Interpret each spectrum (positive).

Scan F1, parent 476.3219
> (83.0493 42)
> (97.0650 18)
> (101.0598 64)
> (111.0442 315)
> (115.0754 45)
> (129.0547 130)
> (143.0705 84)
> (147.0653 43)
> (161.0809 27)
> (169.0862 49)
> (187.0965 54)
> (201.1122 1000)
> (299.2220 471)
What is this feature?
Likely formula C24H42O8 ([M+NH4]+, ion C24H46NO8+). Estimated probability 0.99. tR 10.8 min.
Peak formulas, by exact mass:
- m/z 83.0493 C5H7O+
- m/z 101.0598 C5H9O2+
- m/z 111.0442 C6H7O2+
- m/z 115.0754 C6H11O2+
- m/z 129.0547 C6H9O3+
- m/z 143.0705 C7H11O3+
- m/z 147.0653 C6H11O4+
- m/z 169.0862 C9H13O3+
- m/z 187.0965 C9H15O4+
- m/z 201.1122 C10H17O4+
- m/z 299.2220 C17H31O4+

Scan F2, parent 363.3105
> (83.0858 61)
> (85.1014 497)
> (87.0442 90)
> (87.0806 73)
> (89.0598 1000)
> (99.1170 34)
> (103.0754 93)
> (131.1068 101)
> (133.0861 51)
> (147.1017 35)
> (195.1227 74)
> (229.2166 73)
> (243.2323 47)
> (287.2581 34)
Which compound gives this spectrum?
Likely formula C20H42O5 ([M+H]+, ion C20H43O5+). Class: Organooxygen compounds. Estimated probability 0.99. tR 10.7 min.
Peak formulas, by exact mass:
- m/z 83.0858 C6H11+
- m/z 85.1014 C6H13+
- m/z 87.0442 C4H7O2+
- m/z 87.0806 C5H11O+
- m/z 103.0754 C5H11O2+
- m/z 131.1068 C7H15O2+
- m/z 195.1227 C8H19O5+
- m/z 229.2166 C14H29O2+
- m/z 243.2323 C15H31O2+

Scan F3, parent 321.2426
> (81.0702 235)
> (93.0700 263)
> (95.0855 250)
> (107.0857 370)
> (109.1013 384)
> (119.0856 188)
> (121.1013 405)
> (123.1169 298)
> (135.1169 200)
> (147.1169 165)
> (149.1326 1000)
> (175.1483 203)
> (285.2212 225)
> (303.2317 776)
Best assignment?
Likely formula C20H32O3 ([M+H]+, ion C20H33O3+). Class: Prenol lipids. Estimated probability 0.83. tR 10.2 min.
Peak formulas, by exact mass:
- m/z 81.0702 C6H9+
- m/z 93.0700 C7H9+
- m/z 95.0855 C7H11+
- m/z 107.0857 C8H11+
- m/z 109.1013 C8H13+
- m/z 119.0856 C9H11+
- m/z 121.1013 C9H13+
- m/z 123.1169 C9H15+
- m/z 135.1169 C10H15+
- m/z 147.1169 C11H15+
- m/z 149.1326 C11H17+
- m/z 175.1483 C13H19+
- m/z 285.2212 C20H29O+
- m/z 303.2317 C20H31O2+

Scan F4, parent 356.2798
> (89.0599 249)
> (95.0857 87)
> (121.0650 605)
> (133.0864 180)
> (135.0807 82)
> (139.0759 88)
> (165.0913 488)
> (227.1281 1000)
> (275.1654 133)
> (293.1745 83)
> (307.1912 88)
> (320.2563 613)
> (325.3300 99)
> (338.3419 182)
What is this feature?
Likely formula C20H34O4 ([M+NH4]+, ion C20H38NO4+). Class: Benzene and substituted derivatives. Estimated probability 0.92. tR 10.3 min.
Chance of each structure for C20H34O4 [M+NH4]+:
- CC(C)(C)CC(C)(C)c1ccc(OCCOCCOCCO)cc1 49%
- other 51%
Peak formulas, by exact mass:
- m/z 95.0857 C7H11+
- m/z 121.0650 C8H9O+
- m/z 135.0807 C9H11O+
- m/z 139.0759 C8H11O2+
- m/z 165.0913 C10H13O2+
- m/z 227.1281 C12H19O4+

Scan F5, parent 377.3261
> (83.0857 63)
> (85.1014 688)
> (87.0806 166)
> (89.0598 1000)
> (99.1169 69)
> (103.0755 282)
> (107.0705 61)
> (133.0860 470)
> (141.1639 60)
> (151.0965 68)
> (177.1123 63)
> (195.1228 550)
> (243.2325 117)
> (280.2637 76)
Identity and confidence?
The ion is C21H45O5+. Class: Organooxygen compounds. Estimated probability 1.00. tR 10.9 min.
Peak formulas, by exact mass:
- m/z 83.0857 C6H11+
- m/z 85.1014 C6H13+
- m/z 87.0806 C5H11O+
- m/z 99.1169 C7H15+
- m/z 103.0755 C5H11O2+
- m/z 107.0705 C4H11O3+
- m/z 141.1639 C10H21+
- m/z 151.0965 C6H15O4+
- m/z 195.1228 C8H19O5+
- m/z 243.2325 C15H31O2+

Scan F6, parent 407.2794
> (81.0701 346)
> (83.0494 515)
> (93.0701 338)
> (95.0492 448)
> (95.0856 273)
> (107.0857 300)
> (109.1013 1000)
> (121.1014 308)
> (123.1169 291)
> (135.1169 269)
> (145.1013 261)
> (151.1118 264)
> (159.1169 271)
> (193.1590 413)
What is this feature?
The ion is C24H39O5+. Estimated probability 1.00. tR 10.1 min.
Peak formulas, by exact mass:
- m/z 81.0701 C6H9+
- m/z 83.0494 C5H7O+
- m/z 93.0701 C7H9+
- m/z 95.0492 C6H7O+
- m/z 95.0856 C7H11+
- m/z 107.0857 C8H11+
- m/z 109.1013 C8H13+
- m/z 121.1014 C9H13+
- m/z 123.1169 C9H15+
- m/z 135.1169 C10H15+
- m/z 145.1013 C11H13+
- m/z 151.1118 C10H15O+
- m/z 159.1169 C12H15+
- m/z 193.1590 C13H21O+

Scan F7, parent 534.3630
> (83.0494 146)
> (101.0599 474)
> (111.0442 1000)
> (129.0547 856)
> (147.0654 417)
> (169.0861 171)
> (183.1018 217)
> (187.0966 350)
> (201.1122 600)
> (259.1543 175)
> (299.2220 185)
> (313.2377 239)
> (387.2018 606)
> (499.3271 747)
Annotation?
Likely formula C27H48O9 ([M+NH4]+, ion C27H52NO9+). Estimated probability 0.93. tR 10.6 min.
Peak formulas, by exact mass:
- m/z 83.0494 C5H7O+
- m/z 101.0599 C5H9O2+
- m/z 111.0442 C6H7O2+
- m/z 129.0547 C6H9O3+
- m/z 147.0654 C6H11O4+
- m/z 169.0861 C9H13O3+
- m/z 183.1018 C10H15O3+
- m/z 187.0966 C9H15O4+
- m/z 201.1122 C10H17O4+
- m/z 259.1543 C13H23O5+
- m/z 299.2220 C17H31O4+
- m/z 313.2377 C18H33O4+
- m/z 499.3271 C27H47O8+

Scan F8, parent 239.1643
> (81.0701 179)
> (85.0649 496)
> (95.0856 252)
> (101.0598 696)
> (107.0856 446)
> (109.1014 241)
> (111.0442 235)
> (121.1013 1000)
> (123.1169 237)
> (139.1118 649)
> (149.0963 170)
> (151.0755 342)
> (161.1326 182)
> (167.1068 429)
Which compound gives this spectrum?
The ion is C14H23O3+. Estimated probability 1.00. tR 10.1 min.
Peak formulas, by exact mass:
- m/z 81.0701 C6H9+
- m/z 85.0649 C5H9O+
- m/z 95.0856 C7H11+
- m/z 101.0598 C5H9O2+
- m/z 107.0856 C8H11+
- m/z 109.1014 C8H13+
- m/z 111.0442 C6H7O2+
- m/z 121.1013 C9H13+
- m/z 123.1169 C9H15+
- m/z 139.1118 C9H15O+
- m/z 149.0963 C10H13O+
- m/z 151.0755 C9H11O2+
- m/z 161.1326 C12H17+
- m/z 167.1068 C10H15O2+

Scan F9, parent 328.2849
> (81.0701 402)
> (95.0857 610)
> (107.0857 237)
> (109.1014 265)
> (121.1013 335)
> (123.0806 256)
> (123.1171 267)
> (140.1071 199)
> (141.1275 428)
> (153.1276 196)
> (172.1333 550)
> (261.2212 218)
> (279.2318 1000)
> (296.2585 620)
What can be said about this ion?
The ion is C19H38NO3+. Estimated probability 1.00. tR 10.1 min.
Peak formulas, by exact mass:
- m/z 81.0701 C6H9+
- m/z 95.0857 C7H11+
- m/z 107.0857 C8H11+
- m/z 109.1014 C8H13+
- m/z 121.1013 C9H13+
- m/z 123.0806 C8H11O+
- m/z 123.1171 C9H15+
- m/z 140.1071 C8H14NO+
- m/z 141.1275 C9H17O+
- m/z 153.1276 C10H17O+
- m/z 172.1333 C9H18NO2+
- m/z 261.2212 C18H29O+
- m/z 279.2318 C18H31O2+
- m/z 296.2585 C18H34NO2+

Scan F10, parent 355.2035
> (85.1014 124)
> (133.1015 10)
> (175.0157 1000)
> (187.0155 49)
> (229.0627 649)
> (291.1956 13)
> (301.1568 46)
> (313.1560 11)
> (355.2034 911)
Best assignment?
Likely formula C19H31O4P ([M+H]+, ion C19H32O4P+). Estimated probability 0.93. tR 10.7 min.
Peak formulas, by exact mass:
- m/z 85.1014 C6H13+
- m/z 175.0157 C6H8O4P+
- m/z 187.0155 C7H8O4P+
- m/z 229.0627 C10H14O4P+
- m/z 301.1568 C15H26O4P+
- m/z 355.2034 C19H32O4P+ precursor

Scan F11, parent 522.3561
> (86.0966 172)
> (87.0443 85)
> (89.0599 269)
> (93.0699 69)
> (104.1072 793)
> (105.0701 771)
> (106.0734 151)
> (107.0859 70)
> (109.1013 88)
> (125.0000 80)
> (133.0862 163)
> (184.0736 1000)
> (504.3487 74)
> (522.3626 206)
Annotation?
LPC 18:1, C26H52NO7P, [M+H]+; lysophosphatidylcholine by its class-specific fragments. tR 10.2 min.
Peak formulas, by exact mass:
- m/z 86.0966 C5H12N+
- m/z 87.0443 C4H7O2+
- m/z 93.0699 C7H9+
- m/z 104.1072 C5H14NO+
- m/z 105.0701 C8H9+
- m/z 107.0859 C8H11+
- m/z 109.1013 C8H13+
- m/z 125.0000 C2H6O4P+
- m/z 184.0736 C5H15NO4P+

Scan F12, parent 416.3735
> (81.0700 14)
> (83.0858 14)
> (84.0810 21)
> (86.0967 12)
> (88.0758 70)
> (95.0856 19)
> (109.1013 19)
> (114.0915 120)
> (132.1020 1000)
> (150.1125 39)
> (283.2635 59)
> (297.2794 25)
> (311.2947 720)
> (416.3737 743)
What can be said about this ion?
The ion is C24H50NO4+. Class: Fatty Acyls. Estimated probability 1.00. tR 10.4 min.
Peak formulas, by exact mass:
- m/z 88.0758 C4H10NO+
- m/z 114.0915 C6H12NO+
- m/z 132.1020 C6H14NO2+
- m/z 283.2635 C18H35O2+
- m/z 311.2947 C20H39O2+
- m/z 416.3737 C24H50NO4+ precursor

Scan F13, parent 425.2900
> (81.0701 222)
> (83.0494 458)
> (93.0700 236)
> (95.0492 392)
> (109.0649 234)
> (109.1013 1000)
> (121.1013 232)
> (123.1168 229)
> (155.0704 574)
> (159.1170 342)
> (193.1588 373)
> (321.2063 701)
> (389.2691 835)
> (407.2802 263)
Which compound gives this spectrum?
The ion is C24H41O6+. Estimated probability 1.00. tR 10.1 min.
Peak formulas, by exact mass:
- m/z 81.0701 C6H9+
- m/z 83.0494 C5H7O+
- m/z 93.0700 C7H9+
- m/z 95.0492 C6H7O+
- m/z 109.0649 C7H9O+
- m/z 109.1013 C8H13+
- m/z 121.1013 C9H13+
- m/z 123.1168 C9H15+
- m/z 155.0704 C8H11O3+
- m/z 159.1170 C12H15+
- m/z 193.1588 C13H21O+
- m/z 321.2063 C19H29O4+
- m/z 389.2691 C24H37O4+
- m/z 407.2802 C24H39O5+

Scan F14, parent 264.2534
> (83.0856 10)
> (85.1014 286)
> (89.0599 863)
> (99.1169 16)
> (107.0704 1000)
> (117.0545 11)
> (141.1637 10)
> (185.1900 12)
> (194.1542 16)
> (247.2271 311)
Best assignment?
Likely formula C14H30O3 ([M+NH4]+, ion C14H34NO3+). Class: Organooxygen compounds. Estimated probability 0.98. tR 10.3 min.
Chance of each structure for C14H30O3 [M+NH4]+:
- 2-(2-decoxyethoxy)ethanol, CCCCCCCCCCOCCOCCO 30%
- 2-[2-(8-methylnonoxy)ethoxy]ethanol, CC(C)CCCCCCCOCCOCCO 7%
- other 63%
Peak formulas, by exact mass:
- m/z 85.1014 C6H13+
- m/z 107.0704 C4H11O3+
- m/z 247.2271 C14H31O3+

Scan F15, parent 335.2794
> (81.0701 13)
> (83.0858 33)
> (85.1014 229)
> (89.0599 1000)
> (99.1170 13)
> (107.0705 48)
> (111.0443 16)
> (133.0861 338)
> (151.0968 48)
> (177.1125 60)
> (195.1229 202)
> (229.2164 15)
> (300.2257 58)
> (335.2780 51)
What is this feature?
The ion is C18H39O5+. Estimated probability 1.00. tR 10.2 min.
Peak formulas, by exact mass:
- m/z 85.1014 C6H13+
- m/z 107.0705 C4H11O3+
- m/z 151.0968 C6H15O4+
- m/z 195.1229 C8H19O5+
- m/z 335.2780 C18H39O5+ precursor

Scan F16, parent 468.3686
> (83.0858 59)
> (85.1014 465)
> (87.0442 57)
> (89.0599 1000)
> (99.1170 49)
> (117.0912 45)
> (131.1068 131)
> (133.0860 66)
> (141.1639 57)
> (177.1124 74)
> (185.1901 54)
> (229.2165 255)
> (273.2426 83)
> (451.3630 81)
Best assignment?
The ion is C27H50NO5+. Estimated probability 0.92. tR 10.6 min.
Peak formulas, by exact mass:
- m/z 83.0858 C6H11+
- m/z 85.1014 C6H13+
- m/z 87.0442 C4H7O2+
- m/z 99.1170 C7H15+
- m/z 117.0912 C6H13O2+
- m/z 131.1068 C7H15O2+
- m/z 141.1639 C10H21+
- m/z 185.1901 C12H25O+
- m/z 229.2165 C14H29O2+
- m/z 273.2426 C16H33O3+

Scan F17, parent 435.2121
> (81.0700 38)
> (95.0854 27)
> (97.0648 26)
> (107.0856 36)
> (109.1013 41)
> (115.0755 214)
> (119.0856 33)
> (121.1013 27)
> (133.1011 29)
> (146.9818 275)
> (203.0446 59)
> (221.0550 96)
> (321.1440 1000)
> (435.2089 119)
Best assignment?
Likely formula C18H37O8P ([M+Na]+, ion C18H37NaO8P+). Estimated probability 0.94. tR 10.1 min.
Chance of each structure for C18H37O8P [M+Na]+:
- bis(2-butoxyethyl) 2-(4-oxobutoxy)ethyl phosphate, CCCCOCCOP(=O)(OCCOCCCC)OCCOCCCC=O 11%
- CCCCOCCOP(=O)(OCCOCCCC)OCCOC(=O)CCC (in silico) 8%
- CCCCOCCOP(=O)(OCCOCCCC)OCCOC(=O)C(C)C (in silico) 3%
- other 78%
Peak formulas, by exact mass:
- m/z 109.1013 C8H13+
- m/z 115.0755 C6H11O2+
- m/z 146.9818 C2H5NaO4P+
- m/z 203.0446 C6H13NaO4P+
- m/z 221.0550 C6H15NaO5P+
- m/z 321.1440 C12H27NaO6P+
- m/z 435.2089 C18H37NaO8P+ precursor

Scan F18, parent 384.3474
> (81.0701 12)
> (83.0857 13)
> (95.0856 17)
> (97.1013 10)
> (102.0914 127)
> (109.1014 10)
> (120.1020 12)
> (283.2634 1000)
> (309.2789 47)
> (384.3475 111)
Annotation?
Tentative composition C23H46NO3+. Estimated probability 0.85. tR 10.2 min.
Chance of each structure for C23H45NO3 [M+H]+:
- 2-[2-hydroxyethyl(methyl)amino]ethyl (Z)-octadec-9-enoate, CCCCCCCCC=CCCCCCCCC(=O)OCCN(C)CCO 10%
- Serinolamide A, CCCCCCCCCCCCCC=CCCC(=O)N(C)C(CO)COC 3%
- other 87%
Peak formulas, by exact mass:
- m/z 102.0914 C5H12NO+
- m/z 283.2634 C18H35O2+
- m/z 309.2789 C20H37O2+
- m/z 384.3475 C23H46NO3+ precursor

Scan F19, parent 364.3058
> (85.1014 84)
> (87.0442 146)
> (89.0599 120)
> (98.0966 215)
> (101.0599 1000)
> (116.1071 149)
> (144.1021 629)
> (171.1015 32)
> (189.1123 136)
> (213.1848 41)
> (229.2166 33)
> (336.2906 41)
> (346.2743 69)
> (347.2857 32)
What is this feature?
The ion is C19H42NO5+. Estimated probability 0.99. tR 10.6 min.
Peak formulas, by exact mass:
- m/z 85.1014 C6H13+
- m/z 87.0442 C4H7O2+
- m/z 101.0599 C5H9O2+
- m/z 189.1123 C9H17O4+

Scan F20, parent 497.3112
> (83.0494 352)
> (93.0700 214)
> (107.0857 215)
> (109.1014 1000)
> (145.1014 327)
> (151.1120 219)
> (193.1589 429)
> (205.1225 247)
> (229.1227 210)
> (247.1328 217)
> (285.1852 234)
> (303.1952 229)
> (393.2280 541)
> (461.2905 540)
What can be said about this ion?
The ion is C27H45O8+. Estimated probability 0.98. tR 10.2 min.
Peak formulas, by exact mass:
- m/z 83.0494 C5H7O+
- m/z 93.0700 C7H9+
- m/z 107.0857 C8H11+
- m/z 109.1014 C8H13+
- m/z 145.1014 C11H13+
- m/z 151.1120 C10H15O+
- m/z 193.1589 C13H21O+
- m/z 205.1225 C13H17O2+
- m/z 229.1227 C15H17O2+
- m/z 247.1328 C15H19O3+
- m/z 303.1952 C19H27O3+
- m/z 393.2280 C22H33O6+
- m/z 461.2905 C27H41O6+

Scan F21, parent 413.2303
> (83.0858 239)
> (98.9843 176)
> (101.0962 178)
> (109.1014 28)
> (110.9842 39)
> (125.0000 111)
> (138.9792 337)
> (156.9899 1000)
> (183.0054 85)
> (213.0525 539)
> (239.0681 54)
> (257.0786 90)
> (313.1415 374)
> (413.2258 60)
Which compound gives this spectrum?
Likely formula C18H37O8P ([M+H]+, ion C18H38O8P+). Estimated probability 0.95. tR 10.3 min.
Chance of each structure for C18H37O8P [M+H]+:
- CCCCOCCOP(=O)(OCCOCCCC)OCC(=O)OCCCC (in silico) 17%
- other 83%
Peak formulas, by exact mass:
- m/z 83.0858 C6H11+
- m/z 98.9843 H4O4P+
- m/z 101.0962 C6H13O+
- m/z 125.0000 C2H6O4P+
- m/z 138.9792 C2H4O5P+
- m/z 156.9899 C2H6O6P+
- m/z 183.0054 C4H8O6P+
- m/z 213.0525 C6H14O6P+
- m/z 239.0681 C8H16O6P+
- m/z 257.0786 C8H18O7P+
- m/z 313.1415 C12H26O7P+
- m/z 413.2258 C18H38O8P+ precursor

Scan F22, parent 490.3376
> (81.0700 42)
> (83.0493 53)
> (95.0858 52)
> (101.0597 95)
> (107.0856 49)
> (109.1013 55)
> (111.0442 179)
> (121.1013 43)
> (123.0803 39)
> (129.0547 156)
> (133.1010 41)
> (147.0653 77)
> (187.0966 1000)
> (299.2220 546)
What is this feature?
Likely formula C25H44O8 ([M+NH4]+, ion C25H48NO8+). Estimated probability 0.97. tR 10.4 min.
Peak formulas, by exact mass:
- m/z 81.0700 C6H9+
- m/z 83.0493 C5H7O+
- m/z 95.0858 C7H11+
- m/z 101.0597 C5H9O2+
- m/z 107.0856 C8H11+
- m/z 109.1013 C8H13+
- m/z 111.0442 C6H7O2+
- m/z 121.1013 C9H13+
- m/z 129.0547 C6H9O3+
- m/z 133.1010 C10H13+
- m/z 147.0653 C6H11O4+
- m/z 187.0966 C9H15O4+
- m/z 299.2220 C17H31O4+

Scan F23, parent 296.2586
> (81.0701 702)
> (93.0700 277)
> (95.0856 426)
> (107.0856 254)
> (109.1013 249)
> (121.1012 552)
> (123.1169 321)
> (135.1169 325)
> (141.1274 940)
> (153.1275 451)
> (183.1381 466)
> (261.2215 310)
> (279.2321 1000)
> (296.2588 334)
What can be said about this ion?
The ion is C18H34NO2+. Estimated probability 1.00. tR 10.2 min.
Peak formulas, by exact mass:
- m/z 81.0701 C6H9+
- m/z 93.0700 C7H9+
- m/z 95.0856 C7H11+
- m/z 107.0856 C8H11+
- m/z 109.1013 C8H13+
- m/z 121.1012 C9H13+
- m/z 123.1169 C9H15+
- m/z 135.1169 C10H15+
- m/z 141.1274 C9H17O+
- m/z 153.1275 C10H17O+
- m/z 183.1381 C11H19O2+
- m/z 261.2215 C18H29O+
- m/z 279.2321 C18H31O2+
- m/z 296.2588 C18H34NO2+ precursor

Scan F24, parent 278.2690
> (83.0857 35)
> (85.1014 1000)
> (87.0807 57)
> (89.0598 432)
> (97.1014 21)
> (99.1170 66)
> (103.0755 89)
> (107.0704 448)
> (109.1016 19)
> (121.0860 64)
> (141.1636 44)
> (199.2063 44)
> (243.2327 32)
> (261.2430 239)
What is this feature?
Likely formula C15H32O3 ([M+NH4]+, ion C15H36NO3+). Class: Organooxygen compounds. Estimated probability 0.93. tR 10.6 min.
Chance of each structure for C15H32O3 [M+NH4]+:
- 2-(2-undecoxyethoxy)ethanol, CCCCCCCCCCCOCCOCCO 40%
- 2-[2-(9-methyldecoxy)ethoxy]ethanol, CC(C)CCCCCCCCOCCOCCO 5%
- other 55%
Peak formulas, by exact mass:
- m/z 85.1014 C6H13+
- m/z 87.0807 C5H11O+
- m/z 99.1170 C7H15+
- m/z 103.0755 C5H11O2+
- m/z 107.0704 C4H11O3+
- m/z 121.0860 C5H13O3+
- m/z 141.1636 C10H21+
- m/z 199.2063 C13H27O+
- m/z 261.2430 C15H33O3+

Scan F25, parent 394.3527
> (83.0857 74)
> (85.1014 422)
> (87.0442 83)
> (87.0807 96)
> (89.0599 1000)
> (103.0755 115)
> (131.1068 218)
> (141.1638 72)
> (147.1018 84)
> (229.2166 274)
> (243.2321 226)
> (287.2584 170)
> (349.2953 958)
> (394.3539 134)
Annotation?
Likely formula C21H44O5 ([M+NH4]+, ion C21H48NO5+). Estimated probability 0.91. tR 10.5 min.
Peak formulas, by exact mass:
- m/z 83.0857 C6H11+
- m/z 85.1014 C6H13+
- m/z 87.0442 C4H7O2+
- m/z 87.0807 C5H11O+
- m/z 103.0755 C5H11O2+
- m/z 131.1068 C7H15O2+
- m/z 141.1638 C10H21+
- m/z 147.1018 C7H15O3+
- m/z 349.2953 C19H41O5+
- m/z 394.3539 C21H48NO5+ precursor

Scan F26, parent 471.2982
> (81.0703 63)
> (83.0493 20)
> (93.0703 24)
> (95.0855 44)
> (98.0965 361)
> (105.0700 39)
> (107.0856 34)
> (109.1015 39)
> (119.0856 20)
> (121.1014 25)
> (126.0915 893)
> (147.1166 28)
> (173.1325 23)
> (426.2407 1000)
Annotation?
C23H40FN4O5+ fits the precursor and fragments; [M+H]+ of C23H39FN4O5. Structure not assigned. tR 10.4 min.
Peak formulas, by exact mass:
- m/z 81.0703 C6H9+
- m/z 95.0855 C7H11+
- m/z 98.0965 C6H12N+
- m/z 126.0915 C7H12NO+
- m/z 426.2407 C21H33FN3O5+

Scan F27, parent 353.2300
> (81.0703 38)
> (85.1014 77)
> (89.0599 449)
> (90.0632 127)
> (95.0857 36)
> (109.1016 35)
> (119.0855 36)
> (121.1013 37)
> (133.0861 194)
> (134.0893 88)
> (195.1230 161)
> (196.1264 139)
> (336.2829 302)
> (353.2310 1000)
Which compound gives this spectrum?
Likely formula C18H34O5 ([M+Na]+, ion C18H34NaO5+). Another ion of the same compound would help confirm this. Estimated probability 0.92. tR 10.3 min.
Peak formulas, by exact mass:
- m/z 81.0703 C6H9+
- m/z 85.1014 C6H13+
- m/z 95.0857 C7H11+
- m/z 109.1016 C8H13+
- m/z 119.0855 C9H11+
- m/z 121.1013 C9H13+
- m/z 195.1230 C8H19O5+
- m/z 353.2310 C18H34NaO5+ precursor

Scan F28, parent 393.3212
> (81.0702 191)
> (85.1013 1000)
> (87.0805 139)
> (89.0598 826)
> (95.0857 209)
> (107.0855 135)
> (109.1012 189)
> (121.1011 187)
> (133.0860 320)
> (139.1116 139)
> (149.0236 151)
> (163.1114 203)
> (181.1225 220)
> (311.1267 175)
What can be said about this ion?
Likely formula C21H44O6 ([M+H]+, ion C21H45O6+). Class: Organooxygen compounds. Estimated probability 0.93. tR 10.5 min.
Peak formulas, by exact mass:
- m/z 81.0702 C6H9+
- m/z 85.1013 C6H13+
- m/z 87.0805 C5H11O+
- m/z 95.0857 C7H11+
- m/z 107.0855 C8H11+
- m/z 109.1012 C8H13+
- m/z 121.1011 C9H13+
- m/z 139.1116 C9H15O+
- m/z 163.1114 C11H15O+
- m/z 181.1225 C11H17O2+

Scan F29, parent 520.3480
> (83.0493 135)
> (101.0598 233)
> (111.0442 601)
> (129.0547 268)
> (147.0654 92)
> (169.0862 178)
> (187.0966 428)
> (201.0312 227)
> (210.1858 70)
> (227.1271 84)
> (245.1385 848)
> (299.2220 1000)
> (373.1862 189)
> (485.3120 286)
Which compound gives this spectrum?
Likely formula C26H46O9 ([M+NH4]+, ion C26H50NO9+). Estimated probability 0.99. tR 10.6 min.
Peak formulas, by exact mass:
- m/z 83.0493 C5H7O+
- m/z 101.0598 C5H9O2+
- m/z 111.0442 C6H7O2+
- m/z 129.0547 C6H9O3+
- m/z 147.0654 C6H11O4+
- m/z 169.0862 C9H13O3+
- m/z 187.0966 C9H15O4+
- m/z 210.1858 C13H24NO+
- m/z 227.1271 C12H19O4+
- m/z 245.1385 C12H21O5+
- m/z 299.2220 C17H31O4+
- m/z 485.3120 C26H45O8+

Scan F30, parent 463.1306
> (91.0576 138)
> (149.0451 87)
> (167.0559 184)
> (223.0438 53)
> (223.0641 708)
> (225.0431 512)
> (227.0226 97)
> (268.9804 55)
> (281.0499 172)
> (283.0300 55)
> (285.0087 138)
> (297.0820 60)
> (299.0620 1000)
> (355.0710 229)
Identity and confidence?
Level 2: C23H25F3N2O5S | [M+H-2H2O]+ | CC1CN(c2ccc(OC(F)(F)F)cc2)CC(C)N1S(=O)(=O)c1cccc2c1CC(C(=O)O)C2 Stereochemistry is not determined. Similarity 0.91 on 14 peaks. tR 10.8 min.
Peak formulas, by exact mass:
- m/z 91.0576 C4H11S+
- m/z 281.0499 C16H11NO2S+•
- m/z 297.0820 C20H10FN2+
- m/z 299.0620 C16H13NO3S+•
- m/z 355.0710 C19H13F2N2OS+

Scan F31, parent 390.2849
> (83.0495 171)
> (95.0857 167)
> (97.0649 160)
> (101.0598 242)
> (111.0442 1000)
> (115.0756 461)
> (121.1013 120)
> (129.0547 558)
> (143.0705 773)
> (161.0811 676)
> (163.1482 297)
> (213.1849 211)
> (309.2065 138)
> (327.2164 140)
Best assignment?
Likely formula C20H36O6 ([M+NH4]+, ion C20H40NO6+). Class: Fatty Acyls. Estimated probability 0.99. tR 10.7 min.
Peak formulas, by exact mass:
- m/z 83.0495 C5H7O+
- m/z 95.0857 C7H11+
- m/z 97.0649 C6H9O+
- m/z 101.0598 C5H9O2+
- m/z 111.0442 C6H7O2+
- m/z 115.0756 C6H11O2+
- m/z 121.1013 C9H13+
- m/z 129.0547 C6H9O3+
- m/z 143.0705 C7H11O3+
- m/z 161.0811 C7H13O4+
- m/z 163.1482 C12H19+
- m/z 213.1849 C13H25O2+
- m/z 309.2065 C18H29O4+
- m/z 327.2164 C18H31O5+

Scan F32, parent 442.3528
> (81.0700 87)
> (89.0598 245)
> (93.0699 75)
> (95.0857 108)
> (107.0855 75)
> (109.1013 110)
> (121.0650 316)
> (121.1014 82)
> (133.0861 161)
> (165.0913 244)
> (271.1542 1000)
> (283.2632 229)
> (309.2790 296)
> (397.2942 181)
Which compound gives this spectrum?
The ion is C25H48NO5+. Estimated probability 1.00. tR 10.6 min.
Peak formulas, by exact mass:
- m/z 81.0700 C6H9+
- m/z 93.0699 C7H9+
- m/z 95.0857 C7H11+
- m/z 107.0855 C8H11+
- m/z 109.1013 C8H13+
- m/z 121.0650 C8H9O+
- m/z 121.1014 C9H13+
- m/z 165.0913 C10H13O2+
- m/z 271.1542 C14H23O5+
- m/z 283.2632 C18H35O2+
- m/z 309.2790 C20H37O2+
- m/z 397.2942 C23H41O5+

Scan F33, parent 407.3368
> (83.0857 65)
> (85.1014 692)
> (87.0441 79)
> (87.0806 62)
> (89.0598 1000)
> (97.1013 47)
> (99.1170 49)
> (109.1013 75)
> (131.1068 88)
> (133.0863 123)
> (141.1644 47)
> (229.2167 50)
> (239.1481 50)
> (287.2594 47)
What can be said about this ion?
Likely formula C22H46O6 ([M+H]+, ion C22H47O6+). Estimated probability 0.97. tR 10.7 min.
Peak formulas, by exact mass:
- m/z 83.0857 C6H11+
- m/z 85.1014 C6H13+
- m/z 87.0441 C4H7O2+
- m/z 87.0806 C5H11O+
- m/z 97.1013 C7H13+
- m/z 99.1170 C7H15+
- m/z 109.1013 C8H13+
- m/z 131.1068 C7H15O2+
- m/z 141.1644 C10H21+
- m/z 229.2167 C14H29O2+
- m/z 287.2594 C17H35O3+

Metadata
Source given for the study: Ocean Environmental Samples
Acquired on: Q Exactive
Method: Q Exactive
Dataset: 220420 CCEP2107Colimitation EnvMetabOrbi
